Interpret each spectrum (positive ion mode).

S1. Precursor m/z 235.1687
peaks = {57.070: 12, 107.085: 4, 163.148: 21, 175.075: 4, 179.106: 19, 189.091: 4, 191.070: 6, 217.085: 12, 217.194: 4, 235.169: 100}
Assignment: C15H23O2+; most likely C15H22O2 as [M+H]+. No structure assigned. (p = 0.92). RT = 6.9 min.
Candidates for C15H22O2 [M+H]+, with the chance of each: 3,5-Ditert-butyl-4-hydroxybenzaldehyde, CC(C)(C)c1cc(C=O)cc(C(C)(C)C)c1O: 0.37; 3,5-Di-tert-butylsalicylaldehyde, CC(C)(C)c1cc(C=O)c(O)c(C(C)(C)C)c1: 0.19; 3,5-Di-tert-butylbenzoic acid, CC(C)(C)c1cc(C(=O)O)cc(C(C)(C)C)c1: 0.04; other: 0.40
Assigned peaks: 235.169: C15H23O2+ precursor; 179.106: C11H15O2+; 163.148: C12H19+; 107.085: C8H11+; 57.070: C4H9+

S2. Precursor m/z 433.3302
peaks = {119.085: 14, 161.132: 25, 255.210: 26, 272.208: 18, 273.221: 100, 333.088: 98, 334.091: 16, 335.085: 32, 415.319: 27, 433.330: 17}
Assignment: C27H45O4+; most likely C27H44O4 as [M+H]+. No structure assigned. (p = 0.95). RT = 6.9 min.
Assigned peaks: 433.330: C27H45O4+ precursor; 415.319: C27H43O3+; 273.221: C19H29O+; 255.210: C19H27+; 161.132: C12H17+; 119.085: C9H11+

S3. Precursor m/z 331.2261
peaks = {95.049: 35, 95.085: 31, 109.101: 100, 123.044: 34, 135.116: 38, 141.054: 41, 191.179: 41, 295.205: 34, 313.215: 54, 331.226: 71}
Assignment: C21H31O3+; most likely C21H30O3 as [M+H]+. No structure assigned. Class: Prenol lipids. (p = 0.89). RT = 6.9 min.
Assigned peaks: 331.226: C21H31O3+ precursor; 313.215: C21H29O2+; 295.205: C21H27O+; 191.179: C14H23+; 141.054: C7H9O3+; 135.116: C10H15+; 123.044: C7H7O2+; 109.101: C8H13+; 95.085: C7H11+; 95.049: C6H7O+

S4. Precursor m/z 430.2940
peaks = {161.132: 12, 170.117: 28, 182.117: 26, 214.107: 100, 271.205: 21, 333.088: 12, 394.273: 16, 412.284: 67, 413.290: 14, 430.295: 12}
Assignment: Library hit: C1(C(=O)c2c(O)c(C(C)CC)n(C)c2O)C2C(C)CC(C)CC2C=CC1C1(C)OC1C; C26H39NO4; [M+H]+. RT = 6.9 min.
Assigned peaks: 430.295: C26H40NO4+ precursor; 412.284: C26H38NO3+; 394.273: C26H36NO2+; 214.107: C10H16NO4+; 182.117: C10H16NO2+; 170.117: C9H16NO2+ (piece *c1c(O)c(C(C)CC)n(C)c1O); 161.132: C12H17+

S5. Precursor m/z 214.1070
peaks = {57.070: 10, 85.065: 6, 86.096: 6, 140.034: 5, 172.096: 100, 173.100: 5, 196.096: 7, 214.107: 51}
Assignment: Ion formula C10H16NO4+; adduct and structure open. (p = 1.00). RT = 6.9 min.
Assigned peaks: 214.107: C10H16NO4+ precursor; 196.096: C10H14NO3+; 172.096: C8H14NO3+; 140.034: C6H6NO3+; 86.096: C5H12N+; 85.065: C5H9O+; 57.070: C4H9+

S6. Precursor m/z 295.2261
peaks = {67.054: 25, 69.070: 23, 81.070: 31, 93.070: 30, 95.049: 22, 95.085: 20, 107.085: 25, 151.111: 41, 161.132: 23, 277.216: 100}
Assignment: Ion formula C18H31O3+; adduct and structure open. (p = 1.00). RT = 7.0 min.
Assigned peaks: 277.216: C18H29O2+; 161.132: C12H17+; 151.111: C10H15O+; 107.085: C8H11+; 95.085: C7H11+; 95.049: C6H7O+; 93.070: C7H9+; 81.070: C6H9+; 69.070: C5H9+; 67.054: C5H7+

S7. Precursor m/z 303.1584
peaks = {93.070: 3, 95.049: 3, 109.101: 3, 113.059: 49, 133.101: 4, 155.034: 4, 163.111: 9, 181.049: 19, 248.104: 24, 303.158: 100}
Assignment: Ion formula C18H23O4+; adduct and structure open. (p = 0.98). RT = 7.0 min.
Assigned peaks: 303.158: C18H23O4+ precursor; 248.104: C14H16O4+•; 181.049: C9H9O4+; 163.111: C11H15O+; 155.034: C7H7O4+; 133.101: C10H13+; 113.059: C6H9O2+; 109.101: C8H13+; 95.049: C6H7O+; 93.070: C7H9+

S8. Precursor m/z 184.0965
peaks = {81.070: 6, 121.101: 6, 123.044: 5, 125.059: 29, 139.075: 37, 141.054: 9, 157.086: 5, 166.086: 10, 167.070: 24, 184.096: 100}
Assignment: C9H14NO3+; most likely C9H13NO3 as [M+H]+. No structure assigned. (p = 0.93). RT = 7.0 min.
Candidates for C9H13NO3 [M+H]+, with the chance of each: 3-Aipta, CC(=O)C1=C(O)C(C(C)C)NC1=O: 0.20; other: 0.80
Assigned peaks: 184.096: C9H14NO3+ precursor; 167.070: C9H11O3+; 166.086: C9H12NO2+; 157.086: C8H13O3+; 141.054: C7H9O3+; 139.075: C8H11O2+; 125.059: C7H9O2+; 123.044: C7H7O2+; 81.070: C6H9+

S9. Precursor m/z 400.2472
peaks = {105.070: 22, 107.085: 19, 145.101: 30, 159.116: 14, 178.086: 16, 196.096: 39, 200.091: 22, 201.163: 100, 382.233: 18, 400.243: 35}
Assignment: C24H33NO4, [M+H]+: Altersetin or an isomer (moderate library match). CC=CC=CC1C=CC2CC(C)CCC2C1(C)C(O)=C1C(=O)C(C(C)O)N=C1O Ambiguous: CC=CC=CC1C=CC2CC(C)CCC2C1(C)C(=O)c1c(O)[nH]c(C(C)O)c1O fits too. RT = 7.0 min.
Assigned peaks: 400.243: C24H34NO4+ precursor; 201.163: C15H21+; 196.096: C10H14NO3+; 178.086: C10H12NO2+; 159.116: C12H15+; 145.101: C11H13+; 107.085: C8H11+; 105.070: C8H9+

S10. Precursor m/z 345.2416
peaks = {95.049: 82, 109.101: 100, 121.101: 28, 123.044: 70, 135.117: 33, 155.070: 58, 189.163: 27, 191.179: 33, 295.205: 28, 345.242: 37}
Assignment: Ion formula C22H33O3+; adduct and structure open. (p = 1.00). RT = 7.1 min.
Assigned peaks: 345.242: C22H33O3+ precursor; 295.205: C21H27O+; 191.179: C14H23+; 189.163: C14H21+; 155.070: C8H11O3+; 135.117: C10H15+; 123.044: C7H7O2+; 121.101: C9H13+; 109.101: C8H13+; 95.049: C6H7O+

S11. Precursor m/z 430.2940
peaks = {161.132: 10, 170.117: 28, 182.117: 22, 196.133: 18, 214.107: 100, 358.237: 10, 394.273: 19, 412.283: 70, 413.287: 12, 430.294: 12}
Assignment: C26H39NO4, [M+H]+, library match (level 2). SMILES CCC(C)c1c(O)c(C(=O)C2C3C(C)CC(C)CC3C=CC2C2(C)OC2C)c(O)n1C. RT = 7.1 min.
Assigned peaks: 430.294: C26H40NO4+ precursor; 412.283: C26H38NO3+; 394.273: C26H36NO2+; 358.237: C22H32NO3+ (piece *C1C=CC2CC(C)CC(C)C2C1C(=O)c1c(O)c(C(C)CC)n(C)c1O); 214.107: C10H16NO4+; 196.133: C11H18NO2+; 182.117: C10H16NO2+; 170.117: C9H16NO2+ (piece *c1c(O)c(C(C)CC)n(C)c1O); 161.132: C12H17+

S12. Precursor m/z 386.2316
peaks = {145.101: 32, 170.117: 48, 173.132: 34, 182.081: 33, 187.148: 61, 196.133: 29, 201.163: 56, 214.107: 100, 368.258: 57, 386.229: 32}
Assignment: C23H32NO4+; most likely C23H31NO4 as [M+H]+. No structure assigned. (p = 0.92). RT = 7.1 min.
Assigned peaks: 386.229: C23H32NO4+ precursor; 214.107: C10H16NO4+; 201.163: C15H21+; 196.133: C11H18NO2+; 187.148: C14H19+; 182.081: C9H12NO3+; 173.132: C13H17+; 170.117: C9H16NO2+; 145.101: C11H13+

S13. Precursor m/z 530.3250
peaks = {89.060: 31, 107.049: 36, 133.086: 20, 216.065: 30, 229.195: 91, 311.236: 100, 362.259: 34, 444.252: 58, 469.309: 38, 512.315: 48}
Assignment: C34H44NO4+; most likely C34H43NO4 as [M+H]+. No structure assigned. (p = 0.95). RT = 7.1 min.
Assigned peaks: 512.315: C34H42NO3+; 469.309: C33H41O2+; 444.252: C29H34NO3+; 362.259: C26H34O+•; 311.236: C22H31O+; 229.195: C17H25+; 216.065: C12H10NO3+; 107.049: C7H7O+

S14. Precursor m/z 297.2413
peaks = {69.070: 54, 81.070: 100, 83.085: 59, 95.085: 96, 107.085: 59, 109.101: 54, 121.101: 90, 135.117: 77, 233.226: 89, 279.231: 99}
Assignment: Ion formula C18H33O3+; adduct and structure open. (p = 1.00). RT = 7.2 min.
Assigned peaks: 279.231: C18H31O2+; 233.226: C17H29+; 135.117: C10H15+; 121.101: C9H13+; 109.101: C8H13+; 107.085: C8H11+; 95.085: C7H11+; 83.085: C6H11+; 81.070: C6H9+; 69.070: C5H9+

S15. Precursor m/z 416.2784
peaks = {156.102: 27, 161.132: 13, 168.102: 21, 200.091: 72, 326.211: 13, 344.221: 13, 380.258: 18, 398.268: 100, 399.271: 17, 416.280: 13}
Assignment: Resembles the [M+H]+ spectrum of a known compound (CCC(C)c1c(O)c(C(=O)C2C3C(C)CC(C)CC3C=CC2C2(C)OC2C)c(O)n1C, m/z 430.2952); the precursor differs by -CH2. So [M+H]+ of C25H37NO4. Reads as one CH2 fewer (demethylated form or lower homolog). The link is tentative. RT = 7.2 min.
Assigned peaks: 416.280: C25H38NO4+ precursor; 398.268: C25H36NO3+; 380.258: C25H34NO2+; 344.221: C21H30NO3+; 326.211: C21H28NO2+; 200.091: C9H14NO4+; 168.102: C9H14NO2+; 161.132: C12H17+; 156.102: C8H14NO2+

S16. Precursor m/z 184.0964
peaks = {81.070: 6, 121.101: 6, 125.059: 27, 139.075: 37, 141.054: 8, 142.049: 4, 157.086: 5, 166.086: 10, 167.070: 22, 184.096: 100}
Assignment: C9H14NO3+; most likely C9H13NO3 as [M+H]+. No structure assigned. (p = 0.93). RT = 7.2 min.
Candidates for C9H13NO3 [M+H]+, with the chance of each: 3-Aipta, CC(=O)C1=C(O)C(C(C)C)NC1=O: 0.20; other: 0.80
Assigned peaks: 184.096: C9H14NO3+ precursor; 167.070: C9H11O3+; 166.086: C9H12NO2+; 157.086: C8H13O3+; 142.049: C6H8NO3+; 141.054: C7H9O3+; 139.075: C8H11O2+; 125.059: C7H9O2+; 81.070: C6H9+

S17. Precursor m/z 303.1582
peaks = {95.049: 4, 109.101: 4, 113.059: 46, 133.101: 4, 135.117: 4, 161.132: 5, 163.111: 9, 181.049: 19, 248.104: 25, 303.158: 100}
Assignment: Ion formula C18H23O4+; adduct and structure open. (p = 0.98). RT = 7.2 min.
Assigned peaks: 303.158: C18H23O4+ precursor; 248.104: C14H16O4+•; 181.049: C9H9O4+; 163.111: C11H15O+; 161.132: C12H17+; 135.117: C10H15+; 133.101: C10H13+; 113.059: C6H9O2+; 109.101: C8H13+; 95.049: C6H7O+

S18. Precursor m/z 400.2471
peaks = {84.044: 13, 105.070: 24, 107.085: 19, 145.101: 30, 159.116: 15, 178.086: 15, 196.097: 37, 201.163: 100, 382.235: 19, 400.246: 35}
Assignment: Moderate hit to Altersetin, CC=CC=CC1C=CC2CC(C)CCC2C1(C)C(O)=C1C(=O)C(C(C)O)N=C1O; C24H33NO4 as [M+H]+. The formula is firmer than the structure. The spectrum does not separate it from CC=CC=CC1C=CC2CC(C)CCC2C1(C)C(=O)c1c(O)[nH]c(C(C)O)c1O. RT = 7.2 min.
Assigned peaks: 400.246: C24H34NO4+ precursor; 382.235: C24H32NO3+; 201.163: C15H21+; 196.097: C10H14NO3+; 178.086: C10H12NO2+; 159.116: C12H15+; 145.101: C11H13+; 107.085: C8H11+; 105.070: C8H9+; 84.044: C4H6NO+

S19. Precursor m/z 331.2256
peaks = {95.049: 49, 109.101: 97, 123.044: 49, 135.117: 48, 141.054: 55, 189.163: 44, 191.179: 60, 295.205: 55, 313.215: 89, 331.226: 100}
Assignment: Ion formula C21H31O3+; adduct and structure open. Class: Prenol lipids. (p = 1.00). RT = 7.2 min.
Assigned peaks: 331.226: C21H31O3+ precursor; 313.215: C21H29O2+; 295.205: C21H27O+; 191.179: C14H23+; 189.163: C14H21+; 141.054: C7H9O3+; 135.117: C10H15+; 123.044: C7H7O2+; 109.101: C8H13+; 95.049: C6H7O+

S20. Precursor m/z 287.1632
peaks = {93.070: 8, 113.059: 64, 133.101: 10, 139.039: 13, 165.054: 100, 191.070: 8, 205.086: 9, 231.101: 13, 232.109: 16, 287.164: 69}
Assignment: Ion formula C18H23O3+; adduct and structure open. (p = 0.99). RT = 7.2 min.
Assigned peaks: 287.164: C18H23O3+ precursor; 232.109: C14H16O3+•; 231.101: C14H15O3+; 205.086: C12H13O3+; 191.070: C11H11O3+; 165.054: C9H9O3+; 139.039: C7H7O3+; 133.101: C10H13+; 113.059: C6H9O2+; 93.070: C7H9+

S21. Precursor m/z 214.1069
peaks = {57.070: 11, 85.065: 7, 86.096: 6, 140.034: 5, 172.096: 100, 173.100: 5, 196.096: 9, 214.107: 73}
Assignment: Ion formula C10H16NO4+; adduct and structure open. (p = 1.00). RT = 7.2 min.
Assigned peaks: 214.107: C10H16NO4+ precursor; 196.096: C10H14NO3+; 172.096: C8H14NO3+; 140.034: C6H6NO3+; 86.096: C5H12N+; 85.065: C5H9O+; 57.070: C4H9+

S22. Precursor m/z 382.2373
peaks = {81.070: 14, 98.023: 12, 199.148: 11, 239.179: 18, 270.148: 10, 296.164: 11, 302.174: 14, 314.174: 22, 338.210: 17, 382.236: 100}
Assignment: Ion formula C24H32NO3+; adduct and structure open. (p = 1.00). RT = 7.3 min.
Assigned peaks: 382.236: C24H32NO3+ precursor; 338.210: C22H28NO2+; 314.174: C19H24NO3+; 302.174: C18H24NO3+; 296.164: C19H22NO2+; 270.148: C17H20NO2+; 239.179: C18H23+; 199.148: C15H19+; 98.023: C4H4NO2+; 81.070: C6H9+

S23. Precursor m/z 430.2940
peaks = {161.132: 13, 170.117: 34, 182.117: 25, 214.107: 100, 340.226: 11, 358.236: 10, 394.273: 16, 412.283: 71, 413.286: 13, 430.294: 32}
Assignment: [M+H]+ of C26H39NO4; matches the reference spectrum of CCC(C)c1c(O)c(C(=O)C2C3C(C)CC(C)CC3C=CC2C2(C)OC2C)c(O)n1C. RT = 7.3 min.
Assigned peaks: 430.294: C26H40NO4+ precursor; 412.283: C26H38NO3+; 394.273: C26H36NO2+; 358.236: C22H32NO3+ (piece *C1C=CC2CC(C)CC(C)C2C1C(=O)c1c(O)c(C(C)CC)n(C)c1O); 340.226: C22H30NO2+; 214.107: C10H16NO4+; 182.117: C10H16NO2+; 170.117: C9H16NO2+ (piece *c1c(O)c(C(C)CC)n(C)c1O); 161.132: C12H17+

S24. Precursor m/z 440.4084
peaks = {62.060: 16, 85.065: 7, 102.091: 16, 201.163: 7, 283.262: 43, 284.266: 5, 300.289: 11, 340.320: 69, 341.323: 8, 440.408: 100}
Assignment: C27H54NO3+; most likely C27H53NO3 as [M+H]+. No structure assigned. (p = 0.97). RT = 7.3 min.
Candidates for C27H53NO3 [M+H]+, with the chance of each: CCCCCCCCCCCCCCCC(=O)OCCN1C(C)(C)CC(O)CC1(C)C (in silico): 0.20; other: 0.80
Assigned peaks: 440.408: C27H54NO3+ precursor; 340.320: C21H42NO2+; 300.289: C18H38NO2+; 283.262: C18H35O2+; 201.163: C15H21+; 102.091: C5H12NO+; 85.065: C5H9O+; 62.060: C2H8NO+

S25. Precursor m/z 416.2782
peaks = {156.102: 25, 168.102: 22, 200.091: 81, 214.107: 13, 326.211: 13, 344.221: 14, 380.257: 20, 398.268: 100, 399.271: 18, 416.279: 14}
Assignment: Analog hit: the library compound | CCC(C)c1c(O)c(C(=O)C2C3C(C)CC(C)CC3C=CC2C2(C)OC2C)c(O)n1C | [M+H]+ | delta -14.0157 | -CH2. So [M+H]+ of C25H37NO4. Likely change: one CH2 fewer (demethylated form or lower homolog). Treat the relationship as a lead only. RT = 7.4 min.
Assigned peaks: 416.279: C25H38NO4+ precursor; 398.268: C25H36NO3+; 380.257: C25H34NO2+; 344.221: C21H30NO3+; 326.211: C21H28NO2+; 214.107: C10H16NO4+; 200.091: C9H14NO4+; 168.102: C9H14NO2+; 156.102: C8H14NO2+

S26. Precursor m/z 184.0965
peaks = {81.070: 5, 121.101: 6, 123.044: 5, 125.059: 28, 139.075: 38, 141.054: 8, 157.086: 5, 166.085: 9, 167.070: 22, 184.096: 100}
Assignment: Ion formula C9H14NO3+; adduct and structure open. (p = 1.00). RT = 7.4 min.
Assigned peaks: 184.096: C9H14NO3+ precursor; 167.070: C9H11O3+; 166.085: C9H12NO2+; 157.086: C8H13O3+; 141.054: C7H9O3+; 139.075: C8H11O2+; 125.059: C7H9O2+; 123.044: C7H7O2+; 81.070: C6H9+

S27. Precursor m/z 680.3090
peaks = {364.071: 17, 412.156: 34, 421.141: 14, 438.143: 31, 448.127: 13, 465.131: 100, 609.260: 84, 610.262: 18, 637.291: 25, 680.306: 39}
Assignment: Precursor ion composition C33H40F2N9O5+; no structure assigned. RT = 7.4 min.
Assigned peaks: 680.306: C33H40F2N9O5+ precursor; 465.131: C22H18FN6O5+

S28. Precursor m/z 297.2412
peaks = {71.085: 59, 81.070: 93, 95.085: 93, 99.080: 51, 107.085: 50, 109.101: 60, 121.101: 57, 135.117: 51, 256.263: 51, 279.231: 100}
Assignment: Ion formula C18H33O3+; adduct and structure open. (p = 1.00). RT = 7.4 min.
Assigned peaks: 279.231: C18H31O2+; 135.117: C10H15+; 121.101: C9H13+; 109.101: C8H13+; 107.085: C8H11+; 99.080: C6H11O+; 95.085: C7H11+; 81.070: C6H9+; 71.085: C5H11+

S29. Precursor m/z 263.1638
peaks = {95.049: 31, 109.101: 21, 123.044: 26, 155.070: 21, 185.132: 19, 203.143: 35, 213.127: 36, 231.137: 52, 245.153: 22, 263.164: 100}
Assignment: C16H23O3+; most likely C16H22O3 as [M+H]+. No structure assigned. (p = 0.78). RT = 7.4 min.
Assigned peaks: 263.164: C16H23O3+ precursor; 245.153: C16H21O2+; 231.137: C15H19O2+; 213.127: C15H17O+; 203.143: C14H19O+; 185.132: C14H17+; 155.070: C8H11O3+; 123.044: C7H7O2+; 109.101: C8H13+; 95.049: C6H7O+

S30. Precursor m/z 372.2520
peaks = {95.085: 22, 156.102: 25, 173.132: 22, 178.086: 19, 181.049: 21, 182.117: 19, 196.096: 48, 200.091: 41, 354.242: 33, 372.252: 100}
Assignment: C23H34NO3+; most likely C23H33NO3 as [M+H]+. No structure assigned. (p = 0.92). RT = 7.4 min.
Assigned peaks: 372.252: C23H34NO3+ precursor; 354.242: C23H32NO2+; 196.096: C10H14NO3+; 182.117: C10H16NO2+; 178.086: C10H12NO2+; 173.132: C13H17+; 156.102: C8H14NO2+; 95.085: C7H11+

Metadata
Instrument: Q Exactive
Preparation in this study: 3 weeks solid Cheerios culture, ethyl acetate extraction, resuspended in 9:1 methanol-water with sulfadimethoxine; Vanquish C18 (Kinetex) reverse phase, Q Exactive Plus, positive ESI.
Run type: pooled QC
Method: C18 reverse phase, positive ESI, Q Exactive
Data set: Chemical and Genetic Fungal Diversity
Accession: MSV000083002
